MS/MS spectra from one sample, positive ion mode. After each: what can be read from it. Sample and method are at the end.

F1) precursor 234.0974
# > 50 %
72.0811 [C4H10N+]	84.0809 [C5H10N+]	216.0874 [C9H14NO5+ (loss of H2O)]	216.1229	234.0981 [precursor]
# 15–50 %
60.0449 [C2H6NO+]	70.0654 [C4H8N+]	74.0603 [C3H8NO+]	84.0445 [C4H6NO+]	98.0601 [C5H8NO+]	102.0550 [C4H8NO2+]	110.0714	114.0663	116.0707 [C5H10NO2+]	126.0913 [C7H12NO+]	128.0705 [C6H10NO2+]	130.0499 [C5H8NO3+]	130.0863 [C6H12NO2+]	148.0604 [C5H10NO4+ (loss of C4H6O2)]	160.1333	170.0812 [C8H12NO3+ (loss of CH2O2 + H2O)]	188.0917 [C8H14NO4+ (loss of CH2O2)]
# ≤ 15 %
56.0499 [C3H6N+]	81.0337 [C5H5O+]	85.0285 [C4H5O2+]	86.0601 [C4H8NO+]	86.0966 [C5H12N+]	88.0394 [C3H6NO2+]	90.0550 [C3H8NO2+]	97.0285 [C5H5O2+]	112.0757 [C6H10NO+]	126.0551 [C6H8NO2+]	144.0655 [C6H10NO3+ (loss of C3H6O3)]	152.0707 [C8H10NO2+ (loss of CH6O4)]	156.0655 [C7H10NO3+ (loss of C2H6O3)]	174.0763 [C7H12NO4+ (loss of C2H4O2)]
Interpretation: C9H16NO6+; most likely C9H15NO6 as [M+H]+. No structure assigned. Elutes at 0.3 min.
Possible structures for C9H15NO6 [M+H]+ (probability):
  CC(O)C(NC(=O)CCCC(=O)O)C(=O)O (in silico): 9%
  CC(O)CC(=O)C(=O)NC(C(=O)O)C(C)O (in silico): 3%
  other: 88%

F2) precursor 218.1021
# > 50 %
85.0285 [C4H5O2+]
# 15–50 %
74.0603 [C3H8NO+]	84.0809 [C5H10N+]	86.0965 [C5H12N+]	154.0863 [C8H12NO2+ (loss of CH2O2 + H2O)]	159.0650 [C7H11O4+ (loss of C2H5NO)]	172.0968 [C8H14NO3+ (loss of CH2O2)]	218.1022 [precursor]
# ≤ 15 %
56.0500	60.0812 [C3H10N+]	70.0654 [C4H8N+]	72.0811 [C4H10N+]	84.0445 [C4H6NO+]	86.0318	90.0550 [C3H8NO2+]	100.0757	102.0550	113.0710	114.0549 [C5H8NO2+]	114.0662	115.0867	116.0707 [C5H10NO2+]	118.0862 [C5H12NO2+]	126.0550	126.0913 [C7H12NO+ (loss of C2H4O4)]	128.0706 [C6H10NO2+ (loss of C3H6O3)]	130.0499 [C5H8NO3+ (loss of C4H8O2)]	130.0864 [C6H12NO2+ (loss of C3H4O3)]	144.1020	156.1021 [C8H14NO2+ (loss of CH2O3)]	158.0812 [C7H12NO3+ (loss of C2H4O2)]	159.0767	172.0607 [C7H10NO4+ (loss of C2H6O)]	173.1283	200.0910 [C9H14NO4+ (loss of H2O)]	201.1230
Interpretation: C9H16NO5+; most likely C9H15NO5 as [M+H]+. No structure assigned. Elutes at 0.4 min.
Possible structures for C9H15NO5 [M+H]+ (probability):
  2-(propanoylamino)hexanedioic acid, CCC(=O)NC(CCCC(=O)O)C(=O)O (in silico): 6%
  2-(butanoylamino)pentanedioic acid, CCCC(=O)NC(CCC(=O)O)C(=O)O: 6%
  2-acetamido-5-ethoxy-5-oxopentanoic acid, CCOC(=O)CCC(NC(C)=O)C(=O)O: 3%
  other: 85%

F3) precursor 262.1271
# > 50 %
84.0809 [C5H10N+]	85.0285 [C4H5O2+]	118.0863 [C5H12NO2+]	262.1276 [precursor]
# 15–50 %
60.0813 [C3H10N+]	70.0655 [C4H8N+]	72.0811 [C4H10N+]	84.0445 [C4H6NO+]	86.0965 [C5H12N+]	88.0394 [C3H6NO2+]	100.0758 [C5H10NO+]	101.0598 [C5H9O2+]	114.0662	128.0706 [C6H10NO2+]	129.1022	130.0499 [C5H8NO3+]	130.0863 [C6H12NO2+]	215.1409	216.1228 [C10H18NO4+ (loss of CH2O2)]	243.0977	244.1181 [C11H18NO5+ (loss of H2O)]	246.0873
# ≤ 15 %
85.0841	86.0602 [C4H8NO+]	90.0551 [C3H8NO2+]	97.0285 [C5H5O2+]	102.0550 [C4H8NO2+]	110.0713	112.0757 [C6H10NO+]	114.0550 [C5H8NO2+]	114.0915 [C6H12NO+]	116.0706 [C5H10NO2+]	144.1019 [C7H14NO2+]	187.0711	198.1121 [C10H16NO3+ (loss of CH2O2 + H2O)]	209.1284
Interpretation: [M+H]+ of CAR 4:1;O2, C11H19NO6 (rule-based lipid annotation). Only the carbons, unsaturation and extra oxygens of the chain are known. Elutes at 0.4 min.

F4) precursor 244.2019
# > 50 %
100.0757 [C5H10NO+]	244.2018 [precursor]
# 15–50 %
114.0913 [C6H12NO+]
# ≤ 15 %
70.0654	72.0446	72.0810	84.0445	84.0809	86.0601 [C4H8NO+]	86.0965	101.0789	115.0947	116.0706 [C5H10NO2+]	128.1069 [C7H14NO+]	132.0655	227.1026	227.1754 [C12H23N2O2+ (loss of NH3)]
Interpretation: C12H26N3O2+; most likely C12H25N3O2 as [M+H]+. No structure assigned. Elutes at 0.4 min.
Possible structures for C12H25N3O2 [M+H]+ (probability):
  CCC(=O)NCCCCNCCCNC(C)=O (in silico): 17%
  CCC(=O)NCCCNCCCCNC(C)=O (in silico): 4%
  other: 79%

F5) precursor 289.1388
# > 50 %
289.1389 [precursor]
# 15–50 %
175.0866 [C10H11N2O+]	217.0974 [C12H13N2O2+ (loss of H8O4)]	271.1285 [C12H19N2O5+ (loss of H2O)]
# ≤ 15 %
61.0288 [C2H5O2+]	70.0654 [C4H8N+]	72.0810 [C4H10N+]	84.0809 [C5H10N+]	100.0757 [C5H10NO+]	116.0706 [C5H10NO2+]	128.0705 [C6H10NO2+]	129.1022 [C6H13N2O+]	133.0760 [C8H9N2+]	147.0916 [C9H11N2+]	154.0863 [C8H12NO2+]	158.0813 [C7H12NO3+]	163.0865 [C9H11N2O+]	175.1188	181.0970 [C9H13N2O2+]	189.1021 [C11H13N2O+]	191.0813 [C10H11N2O2+ (loss of C2H10O4)]	193.0970 [C10H13N2O2+ (loss of C2H8O4)]	194.0814 [C10H12NO3+ (loss of C2H9NO3)]	198.0760 [C9H12NO4+ (loss of C3H9NO2)]	205.0971 [C11H13N2O2+ (loss of CH8O4)]	208.0967 [C11H14NO3+ (loss of CH7NO3)]	210.1126 [C11H16NO3+ (loss of CH5NO3)]	211.1076 [C10H15N2O3+ (loss of C2H6O3)]	218.1004	223.1081 [C11H15N2O3+ (loss of CH6O3)]	235.1078 [C12H15N2O3+ (loss of 3 H2O)]	236.0918 [C12H14NO4+ (loss of 2 H2O + NH3)]	242.0592	253.1179 [C12H17N2O4+ (loss of 2 H2O)]	254.1012 [C12H16NO5+ (loss of H2O + NH3)]	272.1086
Interpretation: C12H21N2O6+; most likely C12H20N2O6 as [M+H]+. No structure assigned. Elutes at 0.4 min.
Possible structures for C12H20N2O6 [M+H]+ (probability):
  4-[6-(2,3,4-trihydroxybutyl)pyrazin-2-yl]butane-1,2,3-triol, OCC(O)C(O)Cc1cncc(CC(O)C(O)CO)n1: 8%
  4-[5-(2,3,4-trihydroxybutyl)pyrazin-2-yl]butane-1,2,3-triol, OCC(O)C(O)Cc1cnc(CC(O)C(O)CO)cn1 (in silico): 6%
  1-[5-(3,4-dihydroxybutyl)pyrazin-2-yl]butane-1,2,3,4-tetrol, OCC(O)CCc1cnc(C(O)C(O)C(O)CO)cn1: 5%
  other: 81%

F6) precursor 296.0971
# > 50 %
84.0809 [C5H10N+]	146.0448 [C5H8NO4+]	152.0568	278.0866 [C10H16NO8+ (loss of H2O)]	296.0965 [precursor]
# 15–50 %
69.0339 [C4H5O+]	70.0655 [C4H8N+]	84.0445 [C4H6NO+]	88.0394 [C3H6NO2+]	97.0284 [C5H5O2+]	99.0441 [C5H7O2+]	100.0394 [C4H6NO2+]	110.0713	111.0441 [C6H7O2+]	117.0546 [C5H9O3+]	128.0342 [C5H6NO3+]	130.0863 [C6H12NO2+]	133.0605	134.0447 [C4H8NO4+]	137.0458	138.0553 [C7H8NO2+]	154.0863 [C8H12NO2+]	167.0812	168.0654 [C8H10NO3+]	194.0450 [C9H8NO4+]	211.0714	212.0554 [C9H10NO5+ (loss of CH8O4)]	214.0711 [C9H12NO5+ (loss of CH6O4)]	232.0818 [C9H14NO6+ (loss of CH2O2 + H2O)]	260.0758 [C10H14NO7+ (loss of 2 H2O)]	279.0926
# ≤ 15 %
85.0285 [C4H5O2+]	116.0706 [C5H10NO2+]	127.0390 [C6H7O3+]	151.0629 [C8H9NO2+•]	156.0769
Interpretation: C10H18NO9+; most likely C10H17NO9 as [M+H]+. No structure assigned. Elutes at 0.3 min.
Possible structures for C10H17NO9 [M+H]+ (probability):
  O=C(O)CC(NCC1(O)OC(CO)C(O)C1O)C(=O)O: 20%
  O=C(O)CC(NCC(=O)C(O)C(O)C(O)CO)C(=O)O: 10%
  other: 70%

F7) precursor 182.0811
# > 50 %
136.0757 [C8H10NO+ (loss of CH2O2)]
# 15–50 %
119.0491 [C8H7O+ (loss of CH5NO2)]	123.0440 [C7H7O2+ (loss of C2H5NO)]	147.0440 [C9H7O2+ (loss of H2O + NH3)]	165.0546 [C9H9O3+ (loss of NH3)]	182.0811 [precursor]
# ≤ 15 %
87.0441	91.0542 [C7H7+ (loss of C2H5NO3)]	95.0491 [C6H7O+ (loss of C3H5NO2)]	96.0444	110.0600	113.9637	120.0524	124.0473	137.0791	148.0474	154.0724	166.0581
Interpretation: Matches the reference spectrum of Tyrosine. Formula C9H11NO3, ion [M+H]+, structure NC(Cc1ccc(O)cc1)C(=O)O. Stereochemistry is not determined. Elutes at 0.4 min.

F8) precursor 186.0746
# > 50 %
70.0655 [C4H8N+]	84.0445 [C4H6NO+]	186.0755 [precursor]
# 15–50 %
84.0809 [C5H10N+]	114.0548 [C5H8NO2+ (loss of C3H4O2)]	126.0550 [C6H8NO2+ (loss of C2H4O2)]	128.0706 [C6H10NO2+ (loss of C2H2O2)]	130.0499 [C5H8NO3+ (loss of C3H4O)]	140.0703 [C7H10NO2+ (loss of CH2O2)]	140.0816	140.1068	142.0499 [C6H8NO3+ (loss of C2H4O)]
# ≤ 15 %
68.0498 [C4H6N+]	72.0811 [C4H10N+]	81.0336 [C5H5O+]	82.0653 [C5H8N+]	87.0554	96.0443 [C5H6NO+ (loss of C3H6O3)]	98.0601 [C5H8NO+ (loss of C3H4O3)]	104.1070	112.0757 [C6H10NO+ (loss of C2H2O3)]	112.9997	114.0661	115.0500	116.0706 [C5H10NO2+ (loss of C3H2O2)]	122.0600 [C7H8NO+ (loss of CH2O2 + H2O)]	130.0861 [C6H12NO2+ (loss of C2O2)]	138.0551 [C7H8NO2+ (loss of CH4O2)]	139.0976	141.0655	141.1018	144.0655 [C6H10NO3+ (loss of C2H2O)]	158.0923	168.0651 [C8H10NO3+ (loss of H2O)]	169.0607	169.0963
Interpretation: Ion formula C8H12NO4+; adduct and structure open. Likely class: Carboxylic acids and derivatives. Elutes at 0.3 min.

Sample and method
Source: Mus musculus
Mass spectrometer: Q Exactive
Preparation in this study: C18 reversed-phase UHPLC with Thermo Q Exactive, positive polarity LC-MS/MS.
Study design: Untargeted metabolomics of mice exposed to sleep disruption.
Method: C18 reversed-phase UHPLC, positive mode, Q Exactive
Treatment: sleep disruption (group not specified)
Strain: C57BL/6N
Dataset: ONR MouseStudy
